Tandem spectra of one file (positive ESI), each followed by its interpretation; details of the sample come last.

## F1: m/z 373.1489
peak 85.0285 0.06 C4H5O2+, peak 89.0597 0.13 C4H9O2+, peak 90.0630 0.04, peak 99.0441 0.10 C5H7O2+, peak 107.0854 0.07 C8H11+, peak 113.0232 0.03, peak 133.0858 0.04 C6H13O3+, peak 133.1009 0.05 C10H13+, peak 135.1167 0.22 C10H15+, peak 141.0182 0.10 C6H5O4+, peak 161.0960 0.09 C11H13O+, peak 179.1066 0.32 C11H15O2+, peak 197.1171 1.00 C11H17O3+, peak 198.1205 0.06
Call: C17H25O9+; most likely C17H24O9 as [M+H]+. No structure assigned. Confidence 0.98. Observed at 2.4 min.
Candidates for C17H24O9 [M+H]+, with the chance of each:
- CC1(C)CC(OC2OC(C(=O)O)C(O)C(O)C2O)CC2(C)OC(=O)C=C12 (in silico) (0.18)
- something else (0.82)

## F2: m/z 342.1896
peak 57.0339 0.07 C3H5O+, peak 60.0812 0.20 C3H10N+, peak 69.0703 0.03, peak 72.0810 0.76 C4H10N+, peak 79.0544 0.12 C6H7+, peak 85.0284 0.99 C4H5O2+, peak 86.0318 0.06, peak 86.0962 0.08 C5H12N+, peak 107.0856 0.30 C8H11+, peak 109.0646 0.04 C7H9O+, peak 114.0659 0.04, peak 116.0700 0.03, peak 121.0646 0.06 C8H9O+, peak 121.1011 0.20 C9H13+, peak 135.0801 0.20 C9H11O+, peak 144.1018 0.04, peak 148.1119 0.03, peak 149.0962 0.32 C10H13O+, peak 153.0912 0.19 C9H13O2+, peak 167.1065 0.29 C10H15O2+, peak 175.1228 0.08, peak 225.1597 0.08, peak 237.1111 0.26 C13H17O4+, peak 241.0379 0.11, peak 271.1643 0.03, peak 279.1330 0.10, peak 283.1172 0.37 C14H19O6+, peak 342.1914 1.00 C17H28NO6+ (precursor)
Call: [M+H]+ of CAR 10:3;O2, C17H27NO6 (rule-based lipid annotation). Observed at 2.4 min.

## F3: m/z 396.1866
peak 57.0340 0.07 C3H5O+, peak 69.0701 0.04 C5H9+, peak 71.0494 0.04 C4H7O+, peak 79.0544 0.09 C6H7+, peak 81.0701 0.04 C6H9+, peak 93.0699 0.11 C7H9+, peak 97.0648 0.23 C6H9O+, peak 105.0697 0.08 C8H9+, peak 107.0854 0.49 C8H11+, peak 121.1011 0.40 C9H13+, peak 127.0753 0.05 C7H11O2+, peak 131.0854 0.09 C10H11+, peak 139.1116 0.07 C9H15O+, peak 141.0183 0.10 C6H5O4+, peak 149.0961 0.82 C10H13O+, peak 150.0996 0.04, peak 167.1067 1.00 C10H15O2+, peak 168.1102 0.05, peak 185.1171 0.33 C10H17O3+, peak 203.1276 0.23 C10H19O4+, peak 219.0985 0.07, peak 221.0786 0.05, peak 343.1392 0.04 C16H23O8+
Call: C16H30NO10+; most likely C16H26O10 as [M+NH4]+. No structure assigned. Confidence 0.99. Observed at 2.4 min.

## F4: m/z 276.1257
peak 79.0543 0.04 C6H7+, peak 91.0541 0.09 C7H7+, peak 93.0698 0.28 C7H9+, peak 107.0491 0.08 C7H7O+, peak 107.0855 0.08 C8H11+, peak 117.0698 0.17 C9H9+, peak 121.0647 0.29 C8H9O+, peak 135.0803 0.86 C9H11O+, peak 136.0838 0.03, peak 137.0598 0.03, peak 145.0647 0.06 C10H9O+, peak 153.0909 0.19 C9H13O2+, peak 163.0753 1.00 C10H11O2+, peak 164.0788 0.06, peak 171.0471 0.03, peak 181.0858 0.82 C10H13O3+, peak 182.0894 0.04, peak 199.0964 0.44 C10H15O4+, peak 213.0578 0.03, peak 241.0893 0.04, peak 259.0994 0.41 C12H19O4S+, peak 260.1026 0.03, peak 276.1259 0.08 C12H22NO4S+ (precursor)
Call: The ion is C12H22NO4S+. Confidence 0.99. Observed at 2.5 min.

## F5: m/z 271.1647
peak 84.0808 0.93 C5H10N+, peak 100.0756 0.05 C5H10NO+, peak 126.0912 0.65 C7H12NO+, peak 137.0595 0.05 C8H9O2+, peak 165.1386 0.25 C10H17N2+, peak 183.1491 1.00 C10H19N2O+, peak 184.1522 0.05, peak 207.1491 0.03, peak 225.1597 0.90 C12H21N2O2+, peak 226.1632 0.06, peak 229.1545 0.15 C11H21N2O3+, peak 253.1543 0.15 C13H21N2O3+, peak 271.1646 0.15 C13H23N2O4+ (precursor)
Call: The ion is C13H23N2O4+. Likely class: Carboxylic acids and derivatives. Confidence 0.99. Observed at 2.5 min.

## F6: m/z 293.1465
peak 205.1310 0.41 C10H18N2NaO+, peak 206.1153 0.11 C10H17NNaO2+, peak 206.1341 0.02, peak 251.1363 0.04 C11H20N2NaO3+, peak 275.1359 0.01, peak 293.1465 1.00 C13H22N2NaO4+ (precursor)
Call: C13H22N2NaO4+; most likely C13H22N2O4 as [M+Na]+. No structure assigned. Likely class: Carboxylic acids and derivatives. Confidence 0.93. Observed at 2.5 min.

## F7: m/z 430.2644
peak 60.0812 0.04, peak 61.0400 0.17, peak 85.0285 0.25 C4H5O2+, peak 87.0441 0.28 C4H7O2+, peak 89.0597 0.60 C4H9O2+, peak 93.0701 0.04, peak 103.0389 1.00 C4H7O3+, peak 103.0755 0.05 C5H11O2+, peak 107.0854 0.04 C8H11+, peak 121.0857 0.04 C5H13O3+, peak 131.0703 0.13 C6H11O3+, peak 133.0858 0.54 C6H13O3+, peak 137.0599 0.10 C8H9O2+, peak 142.0499 0.04, peak 144.1018 0.04, peak 147.0653 0.12 C6H11O4+, peak 163.0967 0.06 C7H15O4+, peak 175.0968 0.09 C8H15O4+, peak 175.1228 0.04, peak 177.0553 0.08 C10H9O3+, peak 177.1122 0.21 C8H17O4+, peak 191.0916 0.10 C8H15O5+, peak 207.1227 0.05 C9H19O5+, peak 235.1171 0.11 C10H19O6+, peak 251.1279 0.07, peak 339.2026 0.05 C15H31O8+, peak 385.2077 0.26 C16H33O10+, peak 430.2667 0.09 C18H40NO10+ (precursor)
Call: C18H40NO10+; most likely C18H36O10 as [M+NH4]+. No structure assigned. Confidence 0.91. Observed at 2.5 min.
Candidates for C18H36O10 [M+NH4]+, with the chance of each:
- CCOC(=O)COCCOCCOCCOCCOCCOCCOCCO (0.35)
- COC(=O)CCOCCOCCOCCOCCOCCOCCOCCO (0.13)
- something else (0.52)

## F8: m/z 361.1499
peak 70.0653 0.04, peak 75.0443 0.03, peak 85.0285 0.04, peak 93.0699 0.12 C7H9+, peak 109.0648 0.10 C7H9O+, peak 111.0804 0.11 C7H11O+, peak 121.1011 0.12 C9H13+, peak 131.0856 0.06 C10H11+, peak 141.0181 0.03, peak 149.0961 0.18 C10H13O+, peak 167.1067 1.00 C10H15O2+, peak 168.1100 0.04, peak 185.1172 0.29 C10H17O3+, peak 241.0747 0.04, peak 259.0850 0.17, peak 301.1059 0.04
Call: The ion is C16H25O9+. Confidence 0.94. Observed at 2.5 min.

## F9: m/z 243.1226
peak 61.0400 0.26, peak 69.0702 0.53 C5H9+, peak 79.0544 0.23 C6H7+, peak 81.0335 0.20 C5H5O+, peak 84.0444 0.21, peak 97.0648 0.31 C6H9O+, peak 109.0284 0.28 C6H5O2+, peak 119.0855 0.51 C9H11+, peak 125.0597 1.00 C7H9O2+, peak 130.0499 0.43, peak 133.1011 0.23 C10H13+, peak 137.0963 0.20 C9H13O+, peak 141.1022 0.44, peak 143.0703 0.52 C7H11O3+, peak 147.0802 0.47 C10H11O+, peak 160.9646 0.19, peak 161.0960 0.94 C11H13O+, peak 165.0908 0.35 C10H13O2+, peak 178.9742 0.23, peak 179.1065 0.39 C11H15O2+, peak 180.1381 0.24, peak 183.1016 0.23 C10H15O3+, peak 189.0908 0.49 C12H13O2+, peak 197.1649 0.30, peak 198.1489 0.37, peak 207.1015 0.55 C12H15O3+, peak 225.1122 0.74 C12H17O4+, peak 225.1598 0.40
Call: C12H19O5+ fits the precursor and fragments; [M+H]+ of C12H18O5. Structure not assigned. Observed at 2.5 min.

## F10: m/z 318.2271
peak 60.0812 0.13 C3H10N+, peak 69.0702 0.13 C5H9+, peak 77.0057 0.04, peak 85.0285 1.00 C4H5O2+, peak 94.0322 0.04, peak 111.1168 0.14 C8H15+, peak 139.1117 0.26 C9H15O+, peak 144.1020 0.03, peak 155.0699 0.03, peak 171.0650 0.06 C8H11O4+, peak 241.1434 0.27 C13H21O4+, peak 318.2270 0.76 C16H32NO5+ (precursor)
Call: CAR 9:0;O, C16H31NO5, [M+H]+; acylcarnitine by its class-specific fragments. Observed at 2.5 min.

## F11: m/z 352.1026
peak 85.0285 0.05 C4H5O2+, peak 130.0651 1.00 C9H8N+, peak 131.0686 0.05, peak 141.0182 0.07 C6H5O4+, peak 144.0807 0.05 C10H10N+, peak 159.1128 0.08, peak 172.0756 0.17 C11H10NO+, peak 176.0706 0.71 C10H10NO2+, peak 177.0743 0.04, peak 218.0811 0.07 C12H12NO3+, peak 288.0862 0.03, peak 316.0818 0.04
Call: C16H18NO8+; most likely C16H17NO8 as [M+H]+. No structure assigned. Confidence 1.00. Observed at 2.5 min.
Candidates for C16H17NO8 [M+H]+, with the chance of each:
- O=C(O)Cc1cn(C2OC(C(=O)O)C(O)C(O)C2O)c2ccccc12 (in silico) (0.19)
- Indolylacetylglucuronide, O=C(Cc1c[nH]c2ccccc12)OC1OC(C(=O)O)C(O)C(O)C1O (0.04)
- something else (0.77)

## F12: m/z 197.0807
peak 55.0184 0.07 C3H3O+, peak 79.0543 0.07 C6H7+, peak 81.0337 0.09 C5H5O+, peak 85.0284 0.25 C4H5O2+, peak 91.0543 0.15 C7H7+, peak 95.0490 0.13 C6H7O+, peak 95.0854 0.08 C7H11+, peak 97.0647 0.07 C6H9O+, peak 105.0699 0.33 C8H9+, peak 107.0855 0.12 C8H11+, peak 109.0649 0.14 C7H9O+, peak 111.0440 0.07 C6H7O2+, peak 113.9635 0.13, peak 121.0283 1.00 C7H5O2+, peak 122.0317 0.17, peak 123.0440 0.53 C7H7O2+, peak 123.0801 0.11 C8H11O+, peak 131.9741 0.07, peak 133.0646 0.25 C9H9O+, peak 137.0598 0.59 C8H9O2+, peak 150.0913 0.11, peak 151.0754 0.36 C9H11O2+, peak 152.0705 0.08, peak 152.0818 0.19, peak 152.1069 0.09, peak 178.0856 0.14, peak 179.0685 0.09, peak 179.1065 0.08
Call: The ion is C10H13O4+. Confidence 1.00. Observed at 2.5 min.

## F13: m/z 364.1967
peak 69.0700 0.07 C5H9+, peak 81.0700 0.04 C6H9+, peak 85.0284 0.08 C4H5O2+, peak 93.0699 0.26 C7H9+, peak 95.0856 0.09 C7H11+, peak 97.0648 0.42 C6H9O+, peak 107.0855 0.46 C8H11+, peak 109.1012 0.12 C8H13+, peak 114.0657 0.06, peak 123.1164 0.03, peak 135.1168 1.00 C10H15+, peak 136.1204 0.05, peak 139.1116 0.03, peak 140.0707 0.09, peak 141.0181 0.51 C6H5O4+, peak 147.0473 0.25, peak 153.1274 1.00 C10H17O+, peak 159.0292 0.03, peak 170.1536 0.28 C10H20NO+, peak 188.1646 0.10 C10H22NO2+, peak 235.1115 0.34, peak 347.1631 0.14
Call: The ion is C16H30NO8+. Confidence 1.00. Observed at 2.5 min.

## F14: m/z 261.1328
peak 60.0813 0.09, peak 69.0701 0.16 C5H9+, peak 79.0545 0.09 C6H7+, peak 81.0700 0.11 C6H9+, peak 85.0284 1.00 C4H5O2+, peak 95.0855 0.12 C7H11+, peak 109.0284 0.17 C6H5O2+, peak 119.0853 0.31 C9H11+, peak 121.1010 0.09 C9H13+, peak 123.0802 0.09 C8H11O+, peak 125.0596 0.55 C7H9O2+, peak 133.1011 0.21 C10H13+, peak 137.0959 0.15 C9H13O+, peak 143.0702 0.27 C7H11O3+, peak 147.0804 0.14 C10H11O+, peak 160.0756 0.10, peak 161.0960 0.47 C11H13O+, peak 165.0909 0.27 C10H13O2+, peak 179.1064 0.23 C11H15O2+, peak 183.1020 0.20 C10H15O3+, peak 189.0909 0.29 C12H13O2+, peak 191.1064 0.09, peak 201.1120 0.18 C10H17O4+, peak 202.0862 0.14, peak 207.1015 0.38 C12H15O3+, peak 225.1122 0.62 C12H17O4+, peak 243.1226 0.27 C12H19O5+, peak 261.1289 0.09
Call: C12H21O6+; most likely C12H20O6 as [M+H]+. No structure assigned. Confidence 0.97. Observed at 2.6 min.

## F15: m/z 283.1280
peak 57.0339 0.04 C3H5O+, peak 83.0604 0.05 C4H7N2+, peak 84.0444 0.22 C4H6NO+, peak 101.0709 0.04 C4H9N2O+, peak 109.0647 1.00 C7H9O+, peak 110.0680 0.03, peak 129.0658 0.13 C5H9N2O2+, peak 130.0498 0.63 C5H8NO3+, peak 137.0596 0.79 C8H9O2+, peak 147.0763 0.10 C5H11N2O3+, peak 154.0862 0.21 C8H12NO2+, peak 220.0969 0.05, peak 266.1018 0.04 C13H16NO5+
Call: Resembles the [M+H]+ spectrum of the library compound (CC=CC=CC(=O)NC(CCC(N)=O)C(=O)O, m/z 241.1183); the precursor differs by +C2H2O. 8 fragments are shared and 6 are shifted. That gives C13H18N2O5 ([M+H]+). The formula is firmer than the structure. Observed at 2.6 min.

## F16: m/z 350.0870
peak 85.0285 0.04 C4H5O2+, peak 100.0756 0.09 C5H10NO+, peak 139.1117 0.06, peak 146.0600 0.65 C9H8NO+, peak 147.0633 0.04, peak 157.1222 0.03, peak 169.1337 0.12, peak 174.0549 1.00 C10H8NO2+, peak 175.0583 0.06, peak 180.0802 0.05 C13H10N+, peak 208.0760 0.05 C14H10NO+, peak 240.0655 0.11 C14H10NO3+, peak 252.0649 0.03, peak 314.0650 0.23 C16H12NO6+, peak 332.0760 0.12 C16H14NO7+, peak 350.0872 0.08 C16H16NO8+ (precursor)
Call: C16H16NO8+; most likely C16H15NO8 as [M+H]+. No structure assigned. Confidence 0.99. Observed at 2.6 min.

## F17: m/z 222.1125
peak 61.0400 0.11, peak 79.0543 0.08 C6H7+, peak 84.9598 0.06, peak 86.0600 0.19 C4H8NO+, peak 91.0542 0.61 C7H7+, peak 93.0700 0.08 C7H9+, peak 105.0332 0.08 C7H5O+, peak 105.0698 0.11 C8H9+, peak 107.0491 0.10 C7H7O+, peak 117.0697 0.10 C9H9+, peak 119.0855 1.00 C9H11+, peak 120.0889 0.05, peak 121.0648 0.07 C8H9O+, peak 129.0699 0.09 C10H9+, peak 135.0075 0.04, peak 144.9915 0.06, peak 147.0803 0.68 C10H11O+, peak 148.0839 0.04, peak 159.0805 0.04, peak 163.0025 0.23, peak 163.0755 0.07 C10H11O2+, peak 166.0975 0.04, peak 176.0694 0.10, peak 176.1071 0.05 C11H14NO+, peak 180.1015 0.08 C10H14NO2+, peak 181.0719 0.11, peak 194.0923 0.51, peak 222.1118 0.11 C12H16NO3+ (precursor)
Call: The ion is C12H16NO3+. Likely class: Carboxylic acids and derivatives. Confidence 1.00. Observed at 2.6 min.

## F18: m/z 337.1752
peak 60.0812 0.16 C3H10N+, peak 85.0284 0.92 C4H5O2+, peak 94.0650 0.57 C6H8N+, peak 101.0231 0.04 C4H5O3+, peak 130.0651 0.09 C9H8N+, peak 130.0860 0.04, peak 144.1019 0.08 C7H14NO2+, peak 148.0756 0.87 C9H10NO+, peak 149.0793 0.04, peak 176.0705 0.74 C10H10NO2+, peak 177.0741 0.04, peak 185.0444 0.12 C8H9O5+, peak 194.0810 0.14 C10H12NO3+, peak 278.1015 0.20 C14H16NO5+, peak 337.1752 1.00 C17H25N2O5+ (precursor)
Call: C17H25N2O5+; most likely C17H24N2O5 as [M+H]+. No structure assigned. Confidence 0.90. Observed at 2.6 min.
Candidates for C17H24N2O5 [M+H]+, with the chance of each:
- C[N+](C)(C)CC(CC(=O)[O-])OC(=O)CCC(=O)Nc1ccccc1 (in silico) (0.22)
- something else (0.78)

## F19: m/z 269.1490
peak 61.0400 0.05, peak 67.0546 0.05 C5H7+, peak 81.0699 0.08 C6H9+, peak 83.0604 0.13 C4H7N2+, peak 84.0444 0.30 C4H6NO+, peak 93.0701 0.03, peak 95.0855 0.52 C7H11+, peak 101.0709 0.13 C4H9N2O+, peak 123.0804 0.85 C8H11O+, peak 124.0836 0.03, peak 129.0658 0.42 C5H9N2O2+, peak 130.0498 1.00 C5H8NO3+, peak 140.1069 0.19 C8H14NO+, peak 147.0763 0.54 C5H11N2O3+, peak 163.0752 0.09, peak 167.0702 0.04, peak 180.1017 0.32, peak 181.1066 0.05, peak 187.1112 0.04, peak 191.0704 0.05, peak 208.0962 0.05, peak 209.0787 0.05, peak 222.1127 0.04, peak 226.1066 0.05, peak 247.0261 0.16, peak 252.1217 0.05 C13H18NO4+
Call: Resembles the [M+H]+ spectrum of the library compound (CCCCC=CC(=O)NC(CCC(N)=O)C(=O)O, m/z 257.1496); the precursor differs by +C. (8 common, 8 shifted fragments) So [M+H]+ of C13H20N2O4. The scaffold is a hypothesis. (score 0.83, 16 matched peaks). Observed at 2.6 min.

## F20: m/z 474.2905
peak 87.0440 0.25 C4H7O2+, peak 89.0597 0.66 C4H9O2+, peak 103.0389 1.00 C4H7O3+, peak 103.0754 0.04, peak 114.0660 0.05, peak 121.0862 0.03, peak 131.0699 0.10 C6H11O3+, peak 133.0858 0.61 C6H13O3+, peak 147.0650 0.15 C6H11O4+, peak 175.0965 0.06 C8H15O4+, peak 177.1120 0.19 C8H17O4+, peak 191.0913 0.04 C8H15O5+, peak 207.1231 0.07 C9H19O5+, peak 217.1574 0.07, peak 221.1378 0.04, peak 235.1171 0.08 C10H19O6+, peak 245.1170 0.04, peak 429.2336 0.18 C18H37O11+, peak 447.3457 0.04, peak 474.2871 0.09 C20H44NO11+ (precursor)
Call: C20H44NO11+; most likely C20H40O11 as [M+NH4]+. No structure assigned. Confidence 0.98. Observed at 2.7 min.
Candidates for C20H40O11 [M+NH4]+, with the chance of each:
- CCOC(=O)COCCOCCOCCOCCOCCOCCOCCOCCO (in silico) (0.19)
- something else (0.81)

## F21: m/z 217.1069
peak 55.0547 0.11 C4H7+, peak 79.0542 0.07 C6H7+, peak 81.0337 0.07 C5H5O+, peak 83.0492 0.19 C5H7O+, peak 85.0284 0.09 C4H5O2+, peak 86.0965 0.09, peak 89.0595 0.13 C4H9O2+, peak 91.0541 0.14 C7H7+, peak 93.0698 0.54 C7H9+, peak 101.0598 0.13 C5H9O2+, peak 107.0853 0.12 C8H11+, peak 111.0440 0.59 C6H7O2+, peak 117.0697 0.13 C9H9+, peak 119.0858 0.06 C9H11+, peak 125.0960 0.33 C8H13O+, peak 127.0757 0.06 C7H11O2+, peak 129.0546 0.23 C6H9O3+, peak 135.0804 0.59 C9H11O+, peak 139.0757 0.07 C8H11O2+, peak 153.0910 0.58 C9H13O2+, peak 155.0702 1.00 C8H11O3+, peak 157.1016 0.08, peak 163.0752 0.23 C10H11O2+, peak 173.0808 0.85 C8H13O4+, peak 176.0704 0.17, peak 181.0862 0.07 C10H13O3+, peak 199.0967 0.51 C10H15O4+, peak 217.1072 0.64 C10H17O5+ (precursor)
Call: The ion is C10H17O5+. Confidence 0.97. Observed at 2.7 min.

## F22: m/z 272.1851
peak 60.0812 0.08 C3H10N+, peak 83.0856 0.10 C6H11+, peak 85.0284 1.00 C4H5O2+, peak 111.0803 0.05 C7H11O+, peak 213.1120 0.23 C11H17O4+, peak 272.1852 0.54 C14H26NO4+ (precursor)
Call: [M+H]+ of CAR 7:1, C14H25NO4 (rule-based lipid annotation). Observed at 2.7 min.

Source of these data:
Species: Homo sapiens
Acquired on: Q Exactive
Preparation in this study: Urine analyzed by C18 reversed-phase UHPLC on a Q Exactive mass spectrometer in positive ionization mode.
Clinical group: type 1 diabetes
Material: urine
Method: C18 RP-UHPLC positive mode, Q Exactive
Project: SEED Grants - - Urine
Keywords: GNPS, Urine, SEED Grants, Metabolomics
Repository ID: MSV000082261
